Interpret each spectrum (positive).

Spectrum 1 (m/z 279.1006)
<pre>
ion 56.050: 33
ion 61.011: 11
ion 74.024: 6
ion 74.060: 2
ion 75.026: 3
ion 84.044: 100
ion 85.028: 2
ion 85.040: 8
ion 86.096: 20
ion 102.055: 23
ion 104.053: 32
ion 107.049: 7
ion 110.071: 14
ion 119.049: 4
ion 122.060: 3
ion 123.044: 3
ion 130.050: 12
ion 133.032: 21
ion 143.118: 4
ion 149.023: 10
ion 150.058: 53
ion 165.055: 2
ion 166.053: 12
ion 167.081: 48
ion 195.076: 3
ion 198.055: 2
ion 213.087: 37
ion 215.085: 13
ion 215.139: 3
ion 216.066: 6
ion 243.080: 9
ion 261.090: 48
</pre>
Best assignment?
Composition C10H19N2O5S+; not identified further. Retention 1.2 min.
Peaks:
  56.050 C3H6N+
  61.011 C2H5S+
  74.024 C2H4NO2+
  84.044 C4H6NO+
  85.040 C3H5N2O+
  86.096 C5H12N+
  102.055 C4H8NO2+
  104.053 C4H10NS+
  107.049 C7H7O+
  130.050 C5H8NO3+
  133.032 C5H9O2S+
  143.118 C7H15N2O+
  149.023 C8H5O3+
  150.058 C5H12NO2S+
  166.053 C5H12NO3S+
  167.081 C8H11N2O2+
  213.087 C9H13N2O4+
  215.085 C9H15N2O2S+
  243.080 C10H15N2O3S+
  261.090 C10H17N2O4S+

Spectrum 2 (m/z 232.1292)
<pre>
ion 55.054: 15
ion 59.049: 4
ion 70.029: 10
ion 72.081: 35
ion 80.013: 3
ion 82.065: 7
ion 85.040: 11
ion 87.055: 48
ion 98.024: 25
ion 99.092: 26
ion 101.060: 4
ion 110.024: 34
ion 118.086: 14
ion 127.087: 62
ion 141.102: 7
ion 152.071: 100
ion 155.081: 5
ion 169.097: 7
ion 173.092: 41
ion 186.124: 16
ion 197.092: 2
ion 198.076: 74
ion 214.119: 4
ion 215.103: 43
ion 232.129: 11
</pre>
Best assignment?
Ion C9H18N3O4+, likely [M+H]+ of C9H17N3O4; structure open. Class: Carboxylic acids and derivatives. Retention 1.1 min.
Candidates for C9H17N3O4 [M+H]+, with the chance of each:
  Asn-Val, CC(C)C(NC(=O)C(N)CC(N)=O)C(=O)O, p=32%
  not listed, p=68%
Peaks:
  55.054 C4H7+
  70.029 C3H4NO+
  72.081 C4H10N+
  82.065 C5H8N+
  85.040 C3H5N2O+
  87.055 C3H7N2O+
  98.024 C4H4NO2+
  99.092 C5H11N2+
  101.060 C5H9O2+
  110.024 C5H4NO2+
  118.086 C5H12NO2+
  127.087 C6H11N2O+
  141.102 C7H13N2O+
  152.071 C8H10NO2+
  155.081 C7H11N2O2+
  169.097 C8H13N2O2+
  173.092 C7H13N2O3+
  186.124 C8H16N3O2+
  215.103 C9H15N2O4+
  232.129 C9H18N3O4+ (precursor)

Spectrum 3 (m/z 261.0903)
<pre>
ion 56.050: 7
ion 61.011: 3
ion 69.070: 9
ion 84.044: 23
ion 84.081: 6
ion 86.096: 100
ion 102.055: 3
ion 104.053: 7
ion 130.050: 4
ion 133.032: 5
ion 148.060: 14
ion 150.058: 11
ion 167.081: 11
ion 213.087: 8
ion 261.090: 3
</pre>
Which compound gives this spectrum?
Composition C10H17N2O4S+; not identified further. Class: Carboxylic acids and derivatives. Co-elutes with scan 1, which gives this ion as a fragment: possibly formed in the source. Retention 1.2 min.
Peaks:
  56.050 C3H6N+
  69.070 C5H9+
  84.044 C4H6NO+
  84.081 C5H10N+
  86.096 C5H12N+
  104.053 C4H10NS+
  130.050 C5H8NO3+
  133.032 C5H9O2S+
  148.060 C5H10NO4+
  150.058 C5H12NO2S+
  167.081 C8H11N2O2+
  213.087 C9H13N2O4+
  261.090 C10H17N2O4S+ (precursor)

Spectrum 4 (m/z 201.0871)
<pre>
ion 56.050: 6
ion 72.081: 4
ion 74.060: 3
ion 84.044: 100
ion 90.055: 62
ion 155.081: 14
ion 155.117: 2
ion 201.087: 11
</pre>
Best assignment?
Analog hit: Pyroglutamylvaline | CC(C)C(NC(=O)C1CCC(=O)N1)C(=O)O | [M+H]+ | delta -28.0313 | -C2H4. Likely C8H12N2O4, observed as [M+H]+. The link is tentative. Retention 1.1 min.
Peaks:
  56.050 C3H6N+
  72.081 C4H10N+
  84.044 C4H6NO+
  90.055 C3H8NO2+
  155.081 C7H11N2O2+
  201.087 C8H13N2O4+ (precursor)

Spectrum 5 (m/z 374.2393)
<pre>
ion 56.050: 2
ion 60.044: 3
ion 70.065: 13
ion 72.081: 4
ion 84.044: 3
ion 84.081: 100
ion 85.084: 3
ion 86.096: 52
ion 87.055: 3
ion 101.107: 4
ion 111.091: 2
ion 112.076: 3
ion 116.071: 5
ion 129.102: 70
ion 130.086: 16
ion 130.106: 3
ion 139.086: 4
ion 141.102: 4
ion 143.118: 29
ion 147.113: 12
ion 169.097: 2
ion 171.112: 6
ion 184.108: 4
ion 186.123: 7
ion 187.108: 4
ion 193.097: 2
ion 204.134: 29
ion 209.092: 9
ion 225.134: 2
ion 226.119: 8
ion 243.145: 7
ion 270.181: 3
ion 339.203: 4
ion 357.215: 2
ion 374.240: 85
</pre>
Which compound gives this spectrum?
Ion C16H32N5O5+, likely [M+H]+ of C16H31N5O5; structure open. Class: Polypeptides. Retention 1.2 min.
Candidates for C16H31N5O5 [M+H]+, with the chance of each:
  CC(C)CC(NC(=O)CN)C(=O)NCC(=O)NC(CCCCN)C(=O)O (in silico), p=19%
  not listed, p=81%
Peaks:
  70.065 C4H8N+
  72.081 C4H10N+
  84.081 C5H10N+
  86.096 C5H12N+
  101.107 C5H13N2+
  116.071 C5H10NO2+
  129.102 C6H13N2O+
  130.086 C6H12NO2+
  143.118 C7H15N2O+
  147.113 C6H15N2O2+
  171.112 C8H15N2O2+
  184.108 C8H14N3O2+
  186.123 C8H16N3O2+
  204.134 C8H18N3O3+
  226.119 C10H16N3O3+
  243.145 C10H19N4O3+
  339.203 C16H27N4O4+
  374.240 C16H32N5O5+ (precursor)

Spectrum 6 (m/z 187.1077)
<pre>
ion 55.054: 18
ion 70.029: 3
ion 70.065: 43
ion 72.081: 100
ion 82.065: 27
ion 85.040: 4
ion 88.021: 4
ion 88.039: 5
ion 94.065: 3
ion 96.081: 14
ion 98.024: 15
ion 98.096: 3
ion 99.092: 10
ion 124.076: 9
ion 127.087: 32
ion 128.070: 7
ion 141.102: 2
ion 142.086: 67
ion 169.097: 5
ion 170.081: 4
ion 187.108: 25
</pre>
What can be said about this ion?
Composition C8H15N2O3+; not identified further. Possibly formed in the source. Retention 1.1 min.
Peaks:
  55.054 C4H7+
  70.065 C4H8N+
  72.081 C4H10N+
  82.065 C5H8N+
  88.039 C3H6NO2+
  96.081 C6H10N+
  98.024 C4H4NO2+
  99.092 C5H11N2+
  124.076 C7H10NO+
  127.087 C6H11N2O+
  128.070 C6H10NO2+
  142.086 C7H12NO2+
  169.097 C8H13N2O2+
  170.081 C8H12NO3+
  187.108 C8H15N2O3+ (precursor)

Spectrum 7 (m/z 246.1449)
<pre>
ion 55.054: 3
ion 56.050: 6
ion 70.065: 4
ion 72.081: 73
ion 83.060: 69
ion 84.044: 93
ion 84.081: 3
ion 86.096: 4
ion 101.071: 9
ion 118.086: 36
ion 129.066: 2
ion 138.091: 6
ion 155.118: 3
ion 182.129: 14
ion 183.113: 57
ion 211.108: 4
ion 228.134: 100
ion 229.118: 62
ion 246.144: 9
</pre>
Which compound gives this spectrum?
Ion C10H20N3O4+, likely [M+H]+ of C10H19N3O4; structure open. Retention 1.1 min.
Candidates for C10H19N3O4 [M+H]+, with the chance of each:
  Glutaminyl-Valine, CC(C)C(NC(=O)C(N)CCC(N)=O)C(=O)O, p=45%
  not listed, p=55%
Peaks:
  56.050 C3H6N+
  70.065 C4H8N+
  72.081 C4H10N+
  83.060 C4H7N2+
  84.044 C4H6NO+
  101.071 C4H9N2O+
  118.086 C5H12NO2+
  138.091 C8H12NO+
  182.129 C9H16N3O+
  183.113 C9H15N2O2+
  228.134 C10H18N3O3+
  229.118 C10H17N2O4+
  246.144 C10H20N3O4+ (precursor)

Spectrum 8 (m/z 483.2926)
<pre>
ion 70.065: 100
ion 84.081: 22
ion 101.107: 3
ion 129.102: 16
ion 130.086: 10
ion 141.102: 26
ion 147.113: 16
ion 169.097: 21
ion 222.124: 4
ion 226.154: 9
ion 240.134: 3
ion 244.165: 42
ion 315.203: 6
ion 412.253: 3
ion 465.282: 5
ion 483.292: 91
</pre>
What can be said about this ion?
Ion C22H39N6O6+, likely [M+H]+ of C22H38N6O6; structure open. Class: Polypeptides. Retention 1.1 min.
Candidates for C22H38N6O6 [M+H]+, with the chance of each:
  CC(N)C(=O)N1CCCC1C(=O)NC(C)C(=O)N1CCCC1C(=O)NC(CCCCN)C(=O)O (in silico), p=22%
  not listed, p=78%
Peaks:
  70.065 C4H8N+
  84.081 C5H10N+
  129.102 C6H13N2O+
  130.086 C6H12NO2+
  141.102 C7H13N2O+
  147.113 C6H15N2O2+
  169.097 C8H13N2O2+
  226.154 C11H20N3O2+
  244.165 C11H22N3O3+
  315.203 C14H27N4O4+
  465.282 C22H37N6O5+
  483.292 C22H39N6O6+ (precursor)

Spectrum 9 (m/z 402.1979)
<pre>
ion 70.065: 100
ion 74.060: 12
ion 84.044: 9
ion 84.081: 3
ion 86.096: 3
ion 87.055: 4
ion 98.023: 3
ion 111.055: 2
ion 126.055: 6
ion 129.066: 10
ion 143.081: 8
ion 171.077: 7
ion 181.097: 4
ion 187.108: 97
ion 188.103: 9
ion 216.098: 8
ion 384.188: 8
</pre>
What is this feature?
Ion C16H28N5O7+, likely [M+H]+ of C16H27N5O7; structure open. Class: Polypeptides. Retention 1.1 min.
Candidates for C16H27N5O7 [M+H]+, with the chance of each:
  CC(NC(=O)C1CCCN1C(=O)C(NC(=O)C(N)CC(N)=O)C(C)O)C(=O)O (in silico), p=18%
  not listed, p=82%
Peaks:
  70.065 C4H8N+
  74.060 C3H8NO+
  84.044 C4H6NO+
  126.055 C6H8NO2+
  129.066 C5H9N2O2+
  143.081 C6H11N2O2+
  171.077 C7H11N2O3+
  181.097 C9H13N2O2+
  187.108 C8H15N2O3+
  188.103 C7H14N3O3+
  216.098 C8H14N3O4+
  384.188 C16H26N5O6+

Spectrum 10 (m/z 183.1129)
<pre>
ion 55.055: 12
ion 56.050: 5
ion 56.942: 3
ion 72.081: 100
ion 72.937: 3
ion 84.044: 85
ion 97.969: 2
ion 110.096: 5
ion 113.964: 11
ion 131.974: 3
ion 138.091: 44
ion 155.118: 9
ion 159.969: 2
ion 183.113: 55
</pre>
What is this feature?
Composition C9H15N2O2+; not identified further. Class: Carboxylic acids and derivatives. Possibly formed in the source. Retention 1.1 min.
Peaks:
  55.055 C4H7+
  56.050 C3H6N+
  72.081 C4H10N+
  84.044 C4H6NO+
  110.096 C7H12N+
  138.091 C8H12NO+
  155.118 C8H15N2O+
  183.113 C9H15N2O2+ (precursor)

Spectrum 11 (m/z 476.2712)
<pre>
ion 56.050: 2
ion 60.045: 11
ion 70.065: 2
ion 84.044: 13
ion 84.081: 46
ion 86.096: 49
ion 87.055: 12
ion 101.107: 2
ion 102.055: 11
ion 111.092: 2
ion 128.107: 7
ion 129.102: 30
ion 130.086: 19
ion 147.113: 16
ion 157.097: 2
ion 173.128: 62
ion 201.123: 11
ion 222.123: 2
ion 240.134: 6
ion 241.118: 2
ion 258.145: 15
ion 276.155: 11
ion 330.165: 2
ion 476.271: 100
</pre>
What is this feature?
Ion C20H38N5O8+, likely [M+H]+ of C20H37N5O8; structure open. Class: Polypeptides. Retention 1.1 min.
Candidates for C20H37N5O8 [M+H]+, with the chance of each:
  CC(C)CC(NC(=O)C(N)CO)C(=O)NC(CCC(=O)O)C(=O)NC(CCCCN)C(=O)O (in silico), p=6%
  CCC(C)C(NC(=O)C(N)CO)C(=O)NC(CCC(=O)O)C(=O)NC(CCCCN)C(=O)O (in silico), p=4%
  CC(C)CC(N)C(=O)NC(CO)C(=O)NC(CCC(=O)O)C(=O)NC(CCCCN)C(=O)O (in silico), p=3%
  not listed, p=87%
Peaks:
  60.045 C2H6NO+
  84.044 C4H6NO+
  84.081 C5H10N+
  86.096 C5H12N+
  87.055 C3H7N2O+
  102.055 C4H8NO2+
  128.107 C7H14NO+
  129.102 C6H13N2O+
  130.086 C6H12NO2+
  147.113 C6H15N2O2+
  173.128 C8H17N2O2+
  201.123 C9H17N2O3+
  240.134 C11H18N3O3+
  258.145 C11H20N3O4+
  276.155 C11H22N3O5+
  476.271 C20H38N5O8+ (precursor)

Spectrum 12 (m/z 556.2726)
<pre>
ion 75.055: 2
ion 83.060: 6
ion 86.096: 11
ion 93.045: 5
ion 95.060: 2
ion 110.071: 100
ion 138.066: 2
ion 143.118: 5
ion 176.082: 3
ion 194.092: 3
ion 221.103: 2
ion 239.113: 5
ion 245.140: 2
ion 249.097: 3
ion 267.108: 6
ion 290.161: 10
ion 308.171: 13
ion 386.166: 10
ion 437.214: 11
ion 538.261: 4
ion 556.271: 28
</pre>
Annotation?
Ion C23H38N7O9+, likely [M+H]+ of C23H37N7O9; structure open. Retention 1.1 min.
Peaks:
  83.060 C4H7N2+
  86.096 C5H12N+
  93.045 C5H5N2+
  110.071 C5H8N3+
  143.118 C7H15N2O+
  386.166 C15H24N5O7+
  437.214 C19H29N6O6+
  556.271 C23H38N7O9+ (precursor)

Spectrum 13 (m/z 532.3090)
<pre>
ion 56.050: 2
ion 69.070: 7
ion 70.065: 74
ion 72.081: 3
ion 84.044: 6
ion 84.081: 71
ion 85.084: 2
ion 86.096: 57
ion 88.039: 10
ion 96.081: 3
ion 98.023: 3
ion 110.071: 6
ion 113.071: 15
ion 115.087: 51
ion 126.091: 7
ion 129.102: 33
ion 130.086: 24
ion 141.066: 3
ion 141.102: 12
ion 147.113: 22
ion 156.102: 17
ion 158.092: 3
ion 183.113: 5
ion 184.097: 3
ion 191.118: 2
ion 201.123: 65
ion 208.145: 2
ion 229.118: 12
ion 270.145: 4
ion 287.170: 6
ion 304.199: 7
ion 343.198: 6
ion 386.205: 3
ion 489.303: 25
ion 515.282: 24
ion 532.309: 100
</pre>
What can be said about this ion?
Composition C22H42N7O8+; not identified further. Class: Polypeptides. Retention 1.1 min.
Peaks:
  69.070 C5H9+
  70.065 C4H8N+
  72.081 C4H10N+
  84.044 C4H6NO+
  84.081 C5H10N+
  86.096 C5H12N+
  88.039 C3H6NO2+
  96.081 C6H10N+
  110.071 C5H8N3+
  113.071 C5H9N2O+
  115.087 C5H11N2O+
  126.091 C7H12NO+
  129.102 C6H13N2O+
  130.086 C6H12NO2+
  141.102 C7H13N2O+
  147.113 C6H15N2O2+
  156.102 C8H14NO2+
  183.113 C9H15N2O2+
  201.123 C9H17N2O3+
  229.118 C10H17N2O4+
  304.199 C12H26N5O4+
  343.198 C15H27N4O5+
  489.303 C21H41N6O7+
  515.282 C22H39N6O8+
  532.309 C22H42N7O8+ (precursor)

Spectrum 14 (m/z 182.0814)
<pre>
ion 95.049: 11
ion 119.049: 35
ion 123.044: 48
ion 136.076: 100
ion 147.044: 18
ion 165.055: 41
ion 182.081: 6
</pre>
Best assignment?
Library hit: Tyrosine; C9H11NO3; [M+H]+; NC(Cc1ccc(O)cc1)C(=O)O. Regioisomers cannot be ruled out by MS2. (Organic acids and derivatives > Carboxylic acids and derivatives). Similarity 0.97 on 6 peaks. Retention 1.1 min.
Peaks:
  95.049 C6H7O+
  119.049 C8H7O+
  123.044 C7H7O2+
  136.076 C8H10NO+
  147.044 C9H7O2+
  165.055 C9H9O3+
  182.081 C9H12NO3+ (precursor)

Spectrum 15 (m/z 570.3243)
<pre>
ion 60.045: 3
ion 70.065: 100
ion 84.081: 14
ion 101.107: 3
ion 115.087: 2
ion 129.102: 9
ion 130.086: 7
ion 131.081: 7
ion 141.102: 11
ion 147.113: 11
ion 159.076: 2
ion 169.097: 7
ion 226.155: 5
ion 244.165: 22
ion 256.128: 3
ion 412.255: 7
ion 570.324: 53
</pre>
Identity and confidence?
Ion C25H44N7O8+, likely [M+H]+ of C25H43N7O8; structure open. Class: Polypeptides. Retention 1.1 min.
Candidates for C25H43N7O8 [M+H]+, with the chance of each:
  CC(NC(=O)C(N)CO)C(=O)N1CCCC1C(=O)NC(C)C(=O)N1CCCC1C(=O)NC(CCCCN)C(=O)O (in silico), p=14%
  not listed, p=86%
Peaks:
  70.065 C4H8N+
  84.081 C5H10N+
  129.102 C6H13N2O+
  130.086 C6H12NO2+
  131.081 C5H11N2O2+
  141.102 C7H13N2O+
  147.113 C6H15N2O2+
  169.097 C8H13N2O2+
  226.155 C11H20N3O2+
  244.165 C11H22N3O3+
  412.255 C19H34N5O5+
  570.324 C25H44N7O8+ (precursor)

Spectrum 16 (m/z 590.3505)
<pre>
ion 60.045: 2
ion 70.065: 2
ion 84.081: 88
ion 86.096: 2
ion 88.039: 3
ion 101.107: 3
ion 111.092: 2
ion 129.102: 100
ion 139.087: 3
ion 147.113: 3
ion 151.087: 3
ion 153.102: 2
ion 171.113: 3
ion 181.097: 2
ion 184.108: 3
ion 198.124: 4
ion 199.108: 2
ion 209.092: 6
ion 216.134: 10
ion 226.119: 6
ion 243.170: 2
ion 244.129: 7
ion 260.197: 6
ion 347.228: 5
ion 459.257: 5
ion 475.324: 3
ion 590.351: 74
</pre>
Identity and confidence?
Ion C25H48N7O9+, likely [M+H]+ of C25H47N7O9; structure open. Class: Polypeptides. Retention 1.1 min.
Peaks:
  84.081 C5H10N+
  129.102 C6H13N2O+
  209.092 C10H13N2O3+
  216.134 C9H18N3O3+
  226.119 C10H16N3O3+
  244.129 C10H18N3O4+
  260.197 C12H26N3O3+
  347.228 C15H31N4O5+
  459.257 C19H35N6O7+
  590.351 C25H48N7O9+ (precursor)

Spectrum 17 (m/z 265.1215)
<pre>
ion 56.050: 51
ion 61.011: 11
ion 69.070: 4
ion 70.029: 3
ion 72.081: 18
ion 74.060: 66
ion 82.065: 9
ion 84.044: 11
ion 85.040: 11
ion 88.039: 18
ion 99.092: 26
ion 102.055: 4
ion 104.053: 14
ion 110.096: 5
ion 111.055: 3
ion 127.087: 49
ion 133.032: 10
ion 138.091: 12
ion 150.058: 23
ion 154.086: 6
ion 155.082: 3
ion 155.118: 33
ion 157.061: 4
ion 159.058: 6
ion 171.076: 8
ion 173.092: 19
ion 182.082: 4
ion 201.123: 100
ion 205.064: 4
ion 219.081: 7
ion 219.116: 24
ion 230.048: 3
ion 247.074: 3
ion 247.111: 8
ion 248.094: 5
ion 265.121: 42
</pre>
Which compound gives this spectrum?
Ion C10H21N2O4S+, likely [M+H]+ of C10H20N2O4S; structure open. Class: Carboxylic acids and derivatives. Retention 1.1 min.
Candidates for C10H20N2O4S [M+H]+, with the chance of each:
  CC(C)C(NC(=O)C(N)CCS(C)=O)C(=O)O (in silico), p=8%
  CC(C)C(N)C(=O)NC(CC[S+](C)[O-])C(=O)O, p=3%
  not listed, p=89%
Peaks:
  56.050 C3H6N+
  61.011 C2H5S+
  72.081 C4H10N+
  74.060 C3H8NO+
  82.065 C5H8N+
  84.044 C4H6NO+
  85.040 C3H5N2O+
  88.039 C3H6NO2+
  99.092 C5H11N2+
  102.055 C4H8NO2+
  104.053 C4H10NS+
  110.096 C7H12N+
  127.087 C6H11N2O+
  133.032 C5H9O2S+
  138.091 C8H12NO+
  150.058 C5H12NO2S+
  154.086 C8H12NO2+
  155.118 C8H15N2O+
  159.058 C6H11N2OS+
  171.076 C7H11N2O3+
  173.092 C7H13N2O3+
  201.123 C9H17N2O3+
  205.064 C7H13N2O3S+
  219.116 C9H19N2O2S+
  247.111 C10H19N2O3S+
  248.094 C10H18NO4S+
  265.121 C10H21N2O4S+ (precursor)

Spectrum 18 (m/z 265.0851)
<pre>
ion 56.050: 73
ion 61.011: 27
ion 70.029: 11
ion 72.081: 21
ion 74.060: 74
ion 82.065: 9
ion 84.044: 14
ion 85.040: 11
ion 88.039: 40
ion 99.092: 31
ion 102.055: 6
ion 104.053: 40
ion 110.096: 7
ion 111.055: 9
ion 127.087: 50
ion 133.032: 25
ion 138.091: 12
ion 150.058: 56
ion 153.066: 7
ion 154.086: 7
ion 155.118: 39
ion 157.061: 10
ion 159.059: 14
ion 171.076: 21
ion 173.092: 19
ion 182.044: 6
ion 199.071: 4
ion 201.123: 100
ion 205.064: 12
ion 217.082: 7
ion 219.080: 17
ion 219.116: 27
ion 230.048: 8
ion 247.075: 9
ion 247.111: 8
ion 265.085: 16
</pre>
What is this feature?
Ion C9H17N2O5S+, likely [M+H]+ of C9H16N2O5S; structure open. Class: Carboxylic acids and derivatives. Retention 1.2 min.
Candidates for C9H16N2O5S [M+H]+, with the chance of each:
  Asp-Met, CSCCC(NC(=O)C(N)CC(=O)O)C(=O)O, p=48%
  not listed, p=52%
Peaks:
  56.050 C3H6N+
  61.011 C2H5S+
  70.029 C3H4NO+
  72.081 C4H10N+
  74.060 C3H8NO+
  82.065 C5H8N+
  84.044 C4H6NO+
  85.040 C3H5N2O+
  88.039 C3H6NO2+
  99.092 C5H11N2+
  102.055 C4H8NO2+
  104.053 C4H10NS+
  110.096 C7H12N+
  111.055 C5H7N2O+
  127.087 C6H11N2O+
  133.032 C5H9O2S+
  138.091 C8H12NO+
  150.058 C5H12NO2S+
  153.066 C7H9N2O2+
  154.086 C8H12NO2+
  155.118 C8H15N2O+
  157.061 C6H9N2O3+
  159.059 C6H11N2OS+
  171.076 C7H11N2O3+
  173.092 C7H13N2O3+
  182.044 C8H8NO4+
  199.071 C8H11N2O4+
  201.123 C9H17N2O3+
  205.064 C7H13N2O3S+
  217.082 C8H13N2O5+
  219.080 C8H15N2O3S+
  230.048 C9H12NO4S+
  247.075 C9H15N2O4S+
  265.085 C9H17N2O5S+ (precursor)

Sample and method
Source: Homo sapiens
Acquired on: Q Exactive
Treatment: before Trikafta
Clinical group: cystic fibrosis
Data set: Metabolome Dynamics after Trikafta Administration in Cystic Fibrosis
